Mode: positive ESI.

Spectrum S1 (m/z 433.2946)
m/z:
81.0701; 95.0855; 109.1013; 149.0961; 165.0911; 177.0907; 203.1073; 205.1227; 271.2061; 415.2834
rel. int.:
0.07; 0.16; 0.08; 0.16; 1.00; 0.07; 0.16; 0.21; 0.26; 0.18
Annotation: The ion is C26H41O5+. RT = 399 s.
Peak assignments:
  81.0701 C6H9+
  95.0855 C7H11+
  109.1013 C8H13+
  149.0961 C10H13O+
  165.0911 C10H13O2+
  177.0907 C11H13O2+
  203.1073 C13H15O2+
  205.1227 C13H17O2+
  271.2061 C19H27O+ (loss of C7H14O4)
  415.2834 C26H39O4+ (loss of H2O)

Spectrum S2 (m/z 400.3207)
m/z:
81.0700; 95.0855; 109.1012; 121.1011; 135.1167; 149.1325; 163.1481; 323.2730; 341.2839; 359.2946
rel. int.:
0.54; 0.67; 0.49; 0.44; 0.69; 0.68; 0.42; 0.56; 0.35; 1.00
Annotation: The ion is C26H42NO2+. Likely class: Steroids and steroid derivatives. RT = 402 s.
Peak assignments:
  81.0700 C6H9+
  95.0855 C7H11+
  109.1012 C8H13+
  121.1011 C9H13+
  135.1167 C10H15+
  149.1325 C11H17+
  163.1481 C12H19+
  323.2730 C24H35+ (loss of C2H7NO2)
  341.2839 C24H37O+ (loss of C2H5NO)
  359.2946 C24H39O2+ (loss of C2H3N)

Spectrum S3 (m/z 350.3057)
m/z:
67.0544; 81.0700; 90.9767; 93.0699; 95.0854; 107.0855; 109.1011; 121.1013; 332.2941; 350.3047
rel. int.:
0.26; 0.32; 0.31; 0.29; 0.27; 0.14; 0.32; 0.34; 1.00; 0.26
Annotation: The ion is C22H40NO2+. RT = 397 s.
Peak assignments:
  67.0544 C5H7+
  81.0700 C6H9+
  93.0699 C7H9+
  95.0854 C7H11+
  107.0855 C8H11+
  109.1011 C8H13+
  121.1013 C9H13+
  332.2941 C22H38NO+ (loss of H2O)
  350.3047 precursor

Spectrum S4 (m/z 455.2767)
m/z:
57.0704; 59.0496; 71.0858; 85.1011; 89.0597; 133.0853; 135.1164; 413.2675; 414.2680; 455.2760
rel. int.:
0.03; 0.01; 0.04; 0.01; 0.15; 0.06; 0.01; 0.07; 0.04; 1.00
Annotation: The ion is C26H40NaO5+. Another ion of the same compound would help confirm this. RT = 397 s.
Peak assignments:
  57.0704 C4H9+
  59.0496 C3H7O+
  71.0858 C5H11+
  85.1011 C6H13+
  135.1164 C10H15+
  413.2675 C24H38NaO4+ (loss of C2H2O)
  455.2760 precursor

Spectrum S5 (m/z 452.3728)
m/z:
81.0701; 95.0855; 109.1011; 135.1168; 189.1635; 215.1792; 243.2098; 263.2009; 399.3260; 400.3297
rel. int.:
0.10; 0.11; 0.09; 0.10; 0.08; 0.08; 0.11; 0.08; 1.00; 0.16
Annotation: Level 3: related to the [M+NH4]+ ion of ChenoDeoxyCholic acid, CC(CCC(=O)O)C1CCC2C3C(O)CC4CC(O)CCC4(C)C3CCC12C, with +C3H6 (+42.0470 Da). Likely C27H46O4, observed as [M+NH4]+. The link is tentative. RT = 403 s.
Peak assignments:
  81.0701 C6H9+
  95.0855 C7H11+
  109.1011 C8H13+
  135.1168 C10H15+
  189.1635 C14H21+
  215.1792 C16H23+
  243.2098 C18H27+
  263.2009 C17H27O2+ (loss of C10H23NO2)
  399.3260 C27H43O2+ (loss of 2 H2O + NH3)

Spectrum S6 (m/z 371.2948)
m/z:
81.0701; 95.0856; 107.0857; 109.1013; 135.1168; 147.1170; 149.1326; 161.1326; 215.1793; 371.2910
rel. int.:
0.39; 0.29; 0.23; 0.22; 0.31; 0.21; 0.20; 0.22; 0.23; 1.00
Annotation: Formula only (level 4): ion C25H39O2+; adduct uncertain. RT = 400 s.
Peak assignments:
  81.0701 C6H9+
  95.0856 C7H11+
  107.0857 C8H11+
  109.1013 C8H13+
  135.1168 C10H15+
  147.1170 C11H15+
  149.1326 C11H17+
  161.1326 C12H17+
  215.1793 C16H23+ (loss of C9H16O2)
  371.2910 precursor

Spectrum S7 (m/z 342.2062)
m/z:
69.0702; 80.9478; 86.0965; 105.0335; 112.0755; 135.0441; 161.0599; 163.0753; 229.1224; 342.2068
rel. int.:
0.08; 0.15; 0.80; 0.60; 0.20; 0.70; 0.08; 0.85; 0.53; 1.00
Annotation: The ion is C21H28NO3+. Likely class: Benzodioxoles. RT = 387 s.
Peak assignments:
  69.0702 C5H9+
  86.0965 C5H12N+
  105.0335 C7H5O+
  112.0755 C6H10NO+
  135.0441 C8H7O2+
  161.0599 C10H9O2+ (loss of C11H19NO)
  163.0753 C10H11O2+ (loss of C11H17NO)
  229.1224 C15H17O2+ (loss of C6H11NO)
  342.2068 precursor

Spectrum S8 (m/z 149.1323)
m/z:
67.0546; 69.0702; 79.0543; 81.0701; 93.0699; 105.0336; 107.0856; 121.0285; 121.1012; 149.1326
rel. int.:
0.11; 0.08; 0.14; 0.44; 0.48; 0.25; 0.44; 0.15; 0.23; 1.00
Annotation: The ion is C11H17+. RT = 402 s.
Peak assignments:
  67.0546 C5H7+ (loss of C6H10)
  69.0702 C5H9+ (loss of C6H8)
  79.0543 C6H7+ (loss of C5H10)
  81.0701 C6H9+ (loss of C5H8)
  93.0699 C7H9+ (loss of C4H8)
  107.0856 C8H11+ (loss of C3H6)
  121.1012 C9H13+ (loss of C2H4)
  149.1326 precursor

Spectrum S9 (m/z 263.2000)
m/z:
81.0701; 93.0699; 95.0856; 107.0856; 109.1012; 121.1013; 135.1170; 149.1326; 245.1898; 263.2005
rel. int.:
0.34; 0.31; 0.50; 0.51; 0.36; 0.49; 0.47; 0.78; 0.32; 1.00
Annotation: The ion is C17H27O2+. RT = 402 s.
Peak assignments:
  81.0701 C6H9+ (loss of C11H18O2)
  93.0699 C7H9+ (loss of C10H18O2)
  95.0856 C7H11+ (loss of C10H16O2)
  107.0856 C8H11+ (loss of C9H16O2)
  109.1012 C8H13+ (loss of C9H14O2)
  121.1013 C9H13+ (loss of C8H14O2)
  135.1170 C10H15+ (loss of C7H12O2)
  149.1326 C11H17+ (loss of C6H10O2)
  245.1898 C17H25O+ (loss of H2O)
  263.2005 precursor

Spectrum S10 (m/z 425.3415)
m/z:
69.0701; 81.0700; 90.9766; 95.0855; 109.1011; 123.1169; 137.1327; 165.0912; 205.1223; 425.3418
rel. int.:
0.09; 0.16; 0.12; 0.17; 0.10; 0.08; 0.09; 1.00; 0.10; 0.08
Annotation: The ion is C29H45O2+. RT = 387 s.
Peak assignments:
  69.0701 C5H9+
  81.0700 C6H9+
  95.0855 C7H11+
  109.1011 C8H13+
  123.1169 C9H15+
  137.1327 C10H17+
  165.0912 C10H13O2+
  205.1223 C13H17O2+
  425.3418 precursor

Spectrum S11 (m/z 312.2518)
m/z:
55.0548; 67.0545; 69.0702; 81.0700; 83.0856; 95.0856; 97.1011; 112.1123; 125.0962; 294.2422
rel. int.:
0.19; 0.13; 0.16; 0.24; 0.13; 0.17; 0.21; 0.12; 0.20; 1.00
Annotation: The ion is C18H34NO3+. RT = 388 s.
Peak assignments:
  55.0548 C4H7+
  67.0545 C5H7+
  69.0702 C5H9+
  81.0700 C6H9+
  83.0856 C6H11+
  95.0856 C7H11+
  97.1011 C7H13+
  112.1123 C7H14N+
  125.0962 C8H13O+ (loss of C10H21NO2)
  294.2422 C18H32NO2+ (loss of H2O)

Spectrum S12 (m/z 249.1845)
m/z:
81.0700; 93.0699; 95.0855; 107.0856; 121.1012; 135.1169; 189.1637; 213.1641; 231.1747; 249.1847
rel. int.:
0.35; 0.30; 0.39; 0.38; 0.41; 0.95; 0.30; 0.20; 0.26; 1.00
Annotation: The ion is C16H25O2+. RT = 402 s.
Peak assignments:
  81.0700 C6H9+ (loss of C10H16O2)
  93.0699 C7H9+ (loss of C9H16O2)
  95.0855 C7H11+ (loss of C9H14O2)
  107.0856 C8H11+ (loss of C8H14O2)
  121.1012 C9H13+ (loss of C7H12O2)
  135.1169 C10H15+ (loss of C6H10O2)
  189.1637 C14H21+ (loss of C2H4O2)
  213.1641 C16H21+ (loss of 2 H2O)
  231.1747 C16H23O+ (loss of H2O)
  249.1847 precursor

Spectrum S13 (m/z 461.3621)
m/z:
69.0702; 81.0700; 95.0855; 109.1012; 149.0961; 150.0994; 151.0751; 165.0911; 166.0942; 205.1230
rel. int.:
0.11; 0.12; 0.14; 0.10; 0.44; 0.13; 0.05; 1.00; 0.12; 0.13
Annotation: The ion is C29H49O4+. Likely class: Prenol lipids. RT = 390 s.
Peak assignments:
  69.0702 C5H9+
  81.0700 C6H9+
  95.0855 C7H11+
  109.1012 C8H13+
  149.0961 C10H13O+
  151.0751 C9H11O2+
  165.0911 C10H13O2+
  205.1230 C13H17O2+

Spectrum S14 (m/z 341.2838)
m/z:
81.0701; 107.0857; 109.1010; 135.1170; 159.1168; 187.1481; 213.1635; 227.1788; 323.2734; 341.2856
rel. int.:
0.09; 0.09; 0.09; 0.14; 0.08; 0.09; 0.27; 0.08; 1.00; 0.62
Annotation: The ion is C24H37O+. Likely class: Steroids and steroid derivatives. Possibly formed in the source. RT = 404 s.
Peak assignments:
  81.0701 C6H9+
  107.0857 C8H11+
  109.1010 C8H13+
  135.1170 C10H15+
  159.1168 C12H15+ (loss of C12H22O)
  187.1481 C14H19+ (loss of C10H18O)
  213.1635 C16H21+ (loss of C8H16O)
  227.1788 C17H23+ (loss of C7H14O)
  323.2734 C24H35+ (loss of H2O)
  341.2856 precursor

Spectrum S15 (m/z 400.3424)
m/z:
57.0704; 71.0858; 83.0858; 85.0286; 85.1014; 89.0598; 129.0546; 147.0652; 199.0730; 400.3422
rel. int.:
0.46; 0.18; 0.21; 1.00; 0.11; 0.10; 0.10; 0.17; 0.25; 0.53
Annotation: Lipid: CAR 16:0 (C23H45NO4, [M+H]+). Branching and the place of the chain on the backbone are not determined. RT = 391 s.
Peak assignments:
  57.0704 C4H9+
  71.0858 C5H11+
  83.0858 C6H11+
  85.0286 C4H5O2+
  85.1014 C6H13+
  129.0546 C6H9O3+
  147.0652 C6H11O4+
  400.3422 precursor

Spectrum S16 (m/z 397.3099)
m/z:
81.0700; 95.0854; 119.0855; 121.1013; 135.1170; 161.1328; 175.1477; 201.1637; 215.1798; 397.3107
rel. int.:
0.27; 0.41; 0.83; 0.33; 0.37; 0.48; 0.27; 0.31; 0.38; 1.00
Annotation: The ion is C27H41O2+. Likely class: Steroids and steroid derivatives. RT = 390 s.
Peak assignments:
  81.0700 C6H9+
  95.0854 C7H11+
  119.0855 C9H11+
  121.1013 C9H13+
  135.1170 C10H15+
  161.1328 C12H17+
  175.1477 C13H19+
  201.1637 C15H21+ (loss of C12H20O2)
  215.1798 C16H23+ (loss of C11H18O2)
  397.3107 precursor

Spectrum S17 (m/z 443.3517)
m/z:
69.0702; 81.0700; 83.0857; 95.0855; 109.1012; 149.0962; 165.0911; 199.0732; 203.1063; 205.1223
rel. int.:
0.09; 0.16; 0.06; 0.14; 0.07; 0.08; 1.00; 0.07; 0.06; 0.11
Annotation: The ion is C29H47O3+. Likely class: Prenol lipids. RT = 388 s.
Peak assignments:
  69.0702 C5H9+
  81.0700 C6H9+
  83.0857 C6H11+
  95.0855 C7H11+
  109.1012 C8H13+
  149.0962 C10H13O+
  165.0911 C10H13O2+
  203.1063 C13H15O2+
  205.1223 C13H17O2+

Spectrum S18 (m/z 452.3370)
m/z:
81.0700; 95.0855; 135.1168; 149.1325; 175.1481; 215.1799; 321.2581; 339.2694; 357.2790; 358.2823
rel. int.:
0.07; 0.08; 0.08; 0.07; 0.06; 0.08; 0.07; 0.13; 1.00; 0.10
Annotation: The ion is C26H46NO5+. Likely class: Steroids and steroid derivatives. RT = 394 s.
Peak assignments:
  81.0700 C6H9+
  95.0855 C7H11+
  135.1168 C10H15+
  149.1325 C11H17+
  175.1481 C13H19+
  215.1799 C16H23+
  321.2581 C24H33+ (loss of C2H13NO5)
  339.2694 C24H35O+ (loss of C2H11NO4)
  357.2790 C24H37O2+ (loss of C2H9NO3)

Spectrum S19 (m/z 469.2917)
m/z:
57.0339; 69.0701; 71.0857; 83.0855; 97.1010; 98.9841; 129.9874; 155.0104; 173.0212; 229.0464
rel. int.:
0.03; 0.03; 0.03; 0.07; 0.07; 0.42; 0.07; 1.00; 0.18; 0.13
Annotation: Lipid LPG O-16:1 (C22H45O8P, [M+H]+); chains and positions are not fixed. RT = 396 s.
Peak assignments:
  83.0855 C6H11+
  97.1010 C7H13+
  98.9841 H4O4P+
  155.0104 C3H8O5P+
  173.0212 C3H10O6P+
  229.0464 C6H14O7P+

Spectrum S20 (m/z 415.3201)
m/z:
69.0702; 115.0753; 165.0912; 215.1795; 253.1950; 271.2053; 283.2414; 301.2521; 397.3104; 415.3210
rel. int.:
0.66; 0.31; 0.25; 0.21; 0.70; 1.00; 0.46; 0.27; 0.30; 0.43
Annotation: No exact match. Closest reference: Tigogenin, CC1CCC2(OC1)OC1CC3C4CCC5CC(O)CCC5(C)C4CCC3(C)C1C2C ([M+H-H2O]+ 399.3258), shifted by +15.9949 (+O). Ion formula C27H43O3+. The formula is firmer than the structure. RT = 403 s.
Peak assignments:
  69.0702 C5H9+
  115.0753 C6H11O2+
  215.1795 C16H23+
  271.2053 C19H27O+ (loss of C8H16O2)
  301.2521 C21H33O+ (loss of C6H10O2)
  397.3104 C27H41O2+ (loss of H2O)
  415.3210 precursor

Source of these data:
Source: Homo sapiens
Acquired on: Q Exactive
Material: stool
Method: C18 RP UHPLC positive, Q Exactive
Treatment: stored dry (no buffer)
Project: Neurogerm Core buffer-stored samples.
Keywords: GNPS, Metabolomics, Stool, Feces, Buffered, Optimization
MassIVE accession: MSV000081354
